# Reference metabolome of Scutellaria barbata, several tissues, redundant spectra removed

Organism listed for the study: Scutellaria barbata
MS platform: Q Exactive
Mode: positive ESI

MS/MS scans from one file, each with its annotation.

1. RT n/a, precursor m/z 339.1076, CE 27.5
89.0390[93] (C7H5+)
97.0289[162] (C5H5O2+)
117.0337[226] (C8H5O+)
137.0597[81] (C8H9O2+)
145.0283[554] (C9H5O2+)
149.0596[85] (C9H9O2+)
177.0545[999] (C10H9O3+)
289.0857[71]
307.0961[105]
321.1132[78]
Annotation: Ion formula C16H19O8+; adduct and structure open. (p = 1.00)

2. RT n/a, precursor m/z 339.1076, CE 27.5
69.0343[62] (C4H5O+)
81.0341[114] (C5H5O+)
85.0290[45] (C4H5O2+)
89.0390[66] (C7H5+)
117.0338[217] (C8H5O+)
145.0284[581] (C9H5O2+)
149.0596[74] (C9H9O2+)
177.0546[999] (C10H9O3+)
181.0492[48] (C9H9O4+)
321.0961[111] (C16H17O7+ (loss of H2O))
Annotation: Ion formula C16H19O8+; adduct and structure open. (p = 1.00)

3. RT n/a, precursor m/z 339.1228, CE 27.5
117.0338[245] (C8H5O+)
137.0598[286] (C8H9O2+)
145.0284[545] (C9H5O2+)
161.0598[415] (C10H9O2+)
177.0546[948] (C10H9O3+)
219.0803[295] (C16H11O+)
247.0753[308] (C17H11O2+ (loss of C3H8O3))
279.1013[217] (C18H15O3+ (loss of C2H4O2))
307.0961[999] (C19H15O4+ (loss of CH4O))
339.1233[600] (C20H19O5+ (precursor))
Annotation: Ion formula C20H19O5+; adduct and structure open. (p = 1.00)

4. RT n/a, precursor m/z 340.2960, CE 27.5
67.0550[154] (C5H7+)
70.0659[99] (C4H8N+)
84.0814[300] (C5H10N+)
100.0762[882] (C5H10NO+)
110.0968[117] (C7H12N+)
171.1490[145] (C9H19N2O+)
224.2009[990] (C14H26NO+)
252.1960[89] (C15H26NO2+ (loss of C4H12N2))
323.2690[151] (C19H35N2O2+ (loss of NH3))
340.2957[999] (C19H38N3O2+ (precursor))
Annotation: Ion C19H38N3O2+, likely [M+H]+ of C19H37N3O2; structure open. (p = 0.81)

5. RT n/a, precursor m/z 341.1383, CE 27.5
105.0339[182] (C7H5O+)
223.0750[99] (C15H11O2+)
239.0700[92] (C15H11O3+)
251.1066[406] (C17H15O2+ (loss of C3H6O3))
267.1017[69] (C17H15O3+ (loss of C3H6O2))
277.1217[63] (C19H17O2+ (loss of CH2O2 + H2O))
279.1014[70] (C18H15O3+ (loss of C2H6O2))
295.1325[312] (C19H19O3+ (loss of CH2O2))
323.1275[515] (C20H19O4+ (loss of H2O))
341.1380[999] (C20H21O5+ (precursor))
Annotation: Ion formula C20H21O5+; adduct and structure open. (p = 0.99)

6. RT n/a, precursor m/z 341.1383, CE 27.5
107.0494[550] (C7H7O+)
119.0494[217] (C8H7O+)
131.0491[289] (C9H7O+)
133.0648[213] (C9H9O+)
147.0439[999] (C9H7O2+)
149.0597[271] (C9H9O2+)
253.1221[257] (C17H17O2+ (loss of C3H4O3))
269.1171[176] (C17H17O3+ (loss of C3H4O2))
323.1274[407] (C20H19O4+ (loss of H2O))
341.1380[728] (C20H21O5+ (precursor))
Annotation: Ion formula C20H21O5+; adduct and structure open. (p = 1.00)

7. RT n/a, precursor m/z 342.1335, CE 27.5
70.0659[52] (C4H8N+)
131.0493[70] (C9H7O+)
147.0440[52] (C9H7O2+)
175.0392[87] (C10H7O3+)
193.0495[99] (C10H9O4+)
195.0289[59] (C9H7O5+)
221.0444[999] (C11H9O5+)
238.0708[86] (C11H12NO5+)
325.1068[173] (C19H17O5+ (loss of NH3))
342.1335[539] (C19H20NO5+ (precursor))
Annotation: Ion formula C19H20NO5+; adduct and structure open. (p = 1.00)

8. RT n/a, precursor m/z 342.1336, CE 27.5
82.0674[189]
131.0512[92]
167.0214[136] (C7H5NO4+•)
178.0498[286] (C9H8NO3+)
220.0603[740] (C11H10NO4+)
221.0444[374] (C11H9O5+)
239.0915[81] (C12H15O5+)
271.0835[122] (C15H13NO4+•)
324.1227[999] (C19H18NO4+ (loss of H2O))
342.1325[251] (C19H20NO5+ (precursor))
Annotation: Ion C19H20NO5+, likely [M+H]+ of C19H19NO5; structure open. (p = 0.89)

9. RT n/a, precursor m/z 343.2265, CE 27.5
91.0547[410] (C7H7+)
93.0703[693] (C7H9+)
95.0496[667] (C6H7O+)
95.0860[876] (C7H11+)
105.0702[829] (C8H9+)
107.0859[623] (C8H11+)
145.1011[908] (C11H13+)
151.0752[594] (C9H11O2+)
163.1116[746] (C11H15O+)
343.2263[999] (C22H31O3+ (precursor))
Annotation: Ion formula C22H31O3+; adduct and structure open. (p = 1.00)

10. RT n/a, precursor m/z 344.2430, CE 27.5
67.0550[487] (C5H7+)
69.0706[518] (C5H9+)
79.0548[561] (C6H7+)
81.0704[501] (C6H9+)
91.0546[417] (C7H7+)
93.0702[468] (C7H9+)
95.0496[353] (C6H7O+)
95.0860[386] (C7H11+)
97.0653[675] (C6H9O+)
124.0395[999]
Annotation: Ion formula C18H34NO5+; adduct and structure open. (p = 1.00)

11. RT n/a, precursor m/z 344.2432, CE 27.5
67.0549[368] (C5H7+)
69.0706[586] (C5H9+)
79.0548[400] (C6H7+)
81.0341[318] (C5H5O+)
81.0704[410] (C6H9+)
91.0547[382] (C7H7+)
93.0704[382] (C7H9+)
95.0863[285] (C7H11+)
97.0652[999] (C6H9O+)
105.0703[354] (C8H9+)
Annotation: Ion C18H34NO5+, likely [M+NH4]+ of C18H30O5; structure open. (p = 0.94)

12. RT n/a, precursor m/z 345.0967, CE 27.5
81.0341[161] (C5H5O+)
103.0546[351] (C8H7+)
105.0338[224] (C7H5O+)
105.0702[643] (C8H9+)
131.0492[999] (C9H7O+)
177.0181[373] (C9H5O4+)
195.0287[831] (C9H7O5+)
223.0235[288] (C10H7O6+)
241.0339[215] (C10H9O7+)
345.0970[345] (C18H17O7+ (precursor))
Annotation: Ion formula C18H17O7+; adduct and structure open. (p = 0.99)

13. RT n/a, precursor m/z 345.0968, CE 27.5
103.0546[316] (C8H7+)
105.0703[134] (C8H9+)
113.0236[108] (C5H5O3+)
131.0492[999] (C9H7O+)
132.0526[116]
173.0598[149] (C11H9O2+)
190.9974[121]
209.0080[144] (C9H5O6+)
227.0186[131] (C9H7O7+)
313.0706[197] (C17H13O6+ (loss of CH4O))
Annotation: Ion formula C18H17O7+; adduct and structure open. (p = 0.99)

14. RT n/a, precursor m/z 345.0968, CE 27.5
105.0702[151] (C8H9+)
119.0857[145] (C9H11+)
145.1011[93] (C11H13+)
148.0519[101] (C9H8O2+•)
159.1169[122]
187.1480[114]
284.0677[374] (C16H12O5+•)
312.0627[305] (C17H12O6+•)
330.0733[212] (C17H14O7+•)
345.0967[999] (C18H17O7+ (precursor))
Annotation: Ion C18H17O7+, likely [M+H]+ of C18H16O7; structure open. (p = 1.00).
Chance of each structure for C18H16O7 [M+H]+: Cirsilineol, COc1cc(-c2cc(=O)c3c(O)c(OC)c(OC)cc3o2)ccc1O, p=0.49; Eupatorin, COc1ccc(-c2cc(=O)c3c(O)c(OC)c(OC)cc3o2)cc1O, p=0.31; other, p=0.20

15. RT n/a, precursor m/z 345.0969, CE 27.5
108.0208[60] (C6H4O2+•)
148.0518[79] (C9H8O2+•)
149.0598[39] (C9H9O2+)
269.0440[71] (C15H9O5+ (loss of C3H8O2))
284.0677[291] (C16H12O5+•)
301.0706[50] (C16H13O6+ (loss of C2H4O))
312.0626[237] (C17H12O6+•)
329.0655[69] (C17H13O7+ (loss of CH4))
330.0732[249] (C17H14O7+•)
345.0967[999] (C18H17O7+ (precursor))
Annotation: Ion C18H17O7+, likely [M+H]+ of C18H16O7; structure open. (p = 0.98).
Chance of each structure for C18H16O7 [M+H]+: Cirsilineol, COc1cc(-c2cc(=O)c3c(O)c(OC)c(OC)cc3o2)ccc1O, p=0.50; Eupatorin, COc1ccc(-c2cc(=O)c3c(O)c(OC)c(OC)cc3o2)cc1O, p=0.31; other, p=0.19

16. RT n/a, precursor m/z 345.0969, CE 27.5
72.0815[150]
95.0133[199] (C5H3O2+)
103.0547[320] (C8H7+)
125.0962[190]
131.0492[863] (C9H7O+)
143.0339[179] (C6H7O4+)
165.0183[423] (C8H5O4+)
209.0081[238] (C9H5O6+)
241.0341[999] (C10H9O7+)
345.0962[172] (C18H17O7+ (precursor))
Annotation: Ion formula C18H17O7+; adduct and structure open. (p = 0.99)

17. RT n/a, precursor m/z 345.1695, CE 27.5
81.0705[481] (C6H9+)
91.0548[443] (C7H7+)
105.0702[999] (C8H9+)
119.0857[957] (C9H11+)
145.1012[488] (C11H13+)
159.1169[739] (C12H15+)
187.1481[864] (C14H19+)
271.1690[623] (C18H23O2+ (loss of C2H2O3))
299.1639[331] (C19H23O3+ (loss of CH2O2))
345.1695[533] (C20H25O5+ (precursor))
Annotation: Ion formula C20H25O5+; adduct and structure open. (p = 1.00)

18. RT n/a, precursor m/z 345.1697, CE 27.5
81.0705[507] (C6H9+)
91.0547[358] (C7H7+)
105.0703[892] (C8H9+)
119.0857[999] (C9H11+)
145.1012[563] (C11H13+)
159.1169[630] (C12H15+)
187.1482[758] (C14H19+)
271.1692[548] (C18H23O2+ (loss of C2H2O3))
299.1645[396] (C19H23O3+ (loss of CH2O2))
345.1708[513] (C20H25O5+ (precursor))
Annotation: Ion formula C20H25O5+; adduct and structure open. (p = 1.00)

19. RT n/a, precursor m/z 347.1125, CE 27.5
68.9978[98] (C3HO2+)
103.0546[289] (C8H7+)
117.0701[52] (C9H9+)
131.0491[999] (C9H7O+)
132.0525[29]
145.0648[48] (C10H9O+)
155.0488[72] (C11H7O+)
155.0603[42]
173.0597[702] (C11H9O2+)
329.1764[34]
Annotation: Ion C18H19O7+, likely [M+H]+ of C18H18O7; structure open. (p = 0.70).
Chance of each structure: CC1(C)OC2OC3C(OC(=O)C=Cc4ccccc4)C(=O)OC3C2O1 as [M+H]+, p=0.10; COC(=O)C1(O)CC2OC(COC(=O)C=Cc3ccccc3)C(O1)C2O as [M+H-H2O]+, p=0.06; other, p=0.84

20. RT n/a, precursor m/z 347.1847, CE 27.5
163.0754[999] (C10H11O2+)
189.0911[277] (C12H13O2+)
203.1068[254] (C13H15O2+)
227.1065[136] (C15H15O2+)
265.1588[75] (C19H21O+ (loss of CH6O4))
283.1692[666] (C19H23O2+ (loss of CH2O2 + H2O))
301.1791[131]
311.1642[126] (C20H23O3+ (loss of 2 H2O))
329.1746[271] (C20H25O4+ (loss of H2O))
347.1851[128] (C20H27O5+ (precursor))
Annotation: Ion formula C20H27O5+; adduct and structure open. (p = 0.99)

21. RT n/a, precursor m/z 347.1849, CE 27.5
119.0857[215] (C9H11+)
125.0234[199] (C6H5O3+)
135.0804[262] (C9H11O+)
217.1586[307] (C15H21O+)
255.1739[166] (C18H23O+ (loss of C2H4O4))
283.1692[298] (C19H23O2+ (loss of CH2O2 + H2O))
301.1793[182] (C19H25O3+ (loss of CH2O2))
311.1638[169] (C20H23O3+ (loss of 2 H2O))
329.1743[999] (C20H25O4+ (loss of H2O))
347.1852[283] (C20H27O5+ (precursor))
Annotation: Ion formula C20H27O5+; adduct and structure open. (p = 1.00)

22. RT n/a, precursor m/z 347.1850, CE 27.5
105.0702[91] (C8H9+)
163.0390[185] (C9H7O3+)
165.0547[206] (C9H9O3+)
177.0545[270] (C10H9O3+)
191.0701[176] (C11H11O3+)
203.1061[110] (C13H15O2+)
301.1432[211] (C18H21O4+ (loss of C2H6O))
311.1634[97]
329.1744[999] (C20H25O4+ (loss of H2O))
347.1851[524] (C20H27O5+ (precursor))
Annotation: Ion formula C20H27O5+; adduct and structure open. (p = 0.98)

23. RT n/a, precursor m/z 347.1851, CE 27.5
131.0493[185] (C9H7O+)
163.0389[162] (C9H7O3+)
163.0752[198] (C10H11O2+)
165.0549[220] (C9H9O3+)
177.0548[219] (C10H9O3+)
203.0706[147] (C12H11O3+)
301.1437[186] (C18H21O4+ (loss of C2H6O))
311.1639[374] (C20H23O3+ (loss of 2 H2O))
329.1746[999] (C20H25O4+ (loss of H2O))
347.1851[619] (C20H27O5+ (precursor))
Annotation: Ion formula C20H27O5+; adduct and structure open. (p = 0.98)

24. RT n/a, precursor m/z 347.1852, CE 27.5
81.0341[895] (C5H5O+)
91.0547[559] (C7H7+)
93.0704[430] (C7H9+)
105.0703[721] (C8H9+)
119.0857[479] (C9H11+)
131.0856[485] (C10H11+)
145.1013[434] (C11H13+)
265.1423[666]
329.1752[488] (C20H25O4+ (loss of H2O))
347.1848[999] (C20H27O5+ (precursor))
Annotation: Ion formula C20H27O5+; adduct and structure open. (p = 1.00)

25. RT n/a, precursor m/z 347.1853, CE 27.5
69.0343[461] (C4H5O+)
81.0341[999] (C5H5O+)
83.0498[366] (C5H7O+)
91.0547[505] (C7H7+)
105.0702[504] (C8H9+)
119.0857[420] (C9H11+)
131.0856[460] (C10H11+)
265.1425[715]
329.1744[355] (C20H25O4+ (loss of H2O))
347.1849[757] (C20H27O5+ (precursor))
Annotation: Ion formula C20H27O5+; adduct and structure open. (p = 1.00)

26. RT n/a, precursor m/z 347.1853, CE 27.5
69.0343[458] (C4H5O+)
79.0549[360] (C6H7+)
81.0341[999] (C5H5O+)
91.0548[480] (C7H7+)
105.0702[521] (C8H9+)
119.0857[388] (C9H11+)
131.0856[478] (C10H11+)
265.1426[745]
329.1742[362] (C20H25O4+ (loss of H2O))
347.1849[784] (C20H27O5+ (precursor))
Annotation: Ion formula C20H27O5+; adduct and structure open. (p = 1.00)

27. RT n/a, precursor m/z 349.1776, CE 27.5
55.0551[498] (C4H7+)
67.0550[592] (C5H7+)
79.0549[999] (C6H7+)
81.0705[468] (C6H9+)
91.0548[526] (C7H7+)
93.0704[621] (C7H9+)
105.0702[483] (C8H9+)
107.0859[564] (C8H11+)
149.0959[422] (C10H13O+)
275.2006[379] (C18H27O2+ (loss of H3KO2))
Annotation: Ion C18H30KO4+, likely [M+K]+ of C18H30O4; structure open. (p = 0.94)

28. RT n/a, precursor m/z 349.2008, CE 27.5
97.0651[63] (C6H9O+)
153.0548[95] (C8H9O3+)
163.0753[999] (C10H11O2+)
181.0858[456] (C10H13O3+)
203.1069[117] (C13H15O2+)
221.1170[214] (C13H17O3+)
285.1844[238] (C19H25O2+ (loss of CH2O2 + H2O))
303.1949[257] (C19H27O3+ (loss of CH2O2))
313.1811[58] (C20H25O3+ (loss of 2 H2O))
331.1895[90]
Annotation: Ion C20H29O5+, likely [M+H]+ of C20H28O5; structure open. (p = 0.98)

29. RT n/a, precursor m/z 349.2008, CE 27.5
81.0705[74] (C6H9+)
153.0546[98] (C8H9O3+)
163.0753[999] (C10H11O2+)
181.0859[341] (C10H13O3+)
203.1066[116] (C13H15O2+)
221.1171[177] (C13H17O3+)
285.1846[147] (C19H25O2+ (loss of CH2O2 + H2O))
303.1949[174] (C19H27O3+ (loss of CH2O2))
331.1893[94]
349.1982[118] (C20H29O5+ (precursor))
Annotation: Ion formula C20H29O5+; adduct and structure open. (p = 1.00)

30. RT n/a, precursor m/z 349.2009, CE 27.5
97.0653[60] (C6H9O+)
135.0442[64] (C8H7O2+)
153.0547[97] (C8H9O3+)
163.0754[999] (C10H11O2+)
181.0859[336] (C10H13O3+)
203.1066[118] (C13H15O2+)
221.1171[175] (C13H17O3+)
285.1850[144] (C19H25O2+ (loss of CH2O2 + H2O))
303.1953[147] (C19H27O3+ (loss of CH2O2))
331.1906[52] (C20H27O4+ (loss of H2O))
Annotation: Ion C20H29O5+, likely [M+H]+ of C20H28O5; structure open. Likely class: Prenol lipids. (p = 0.98)
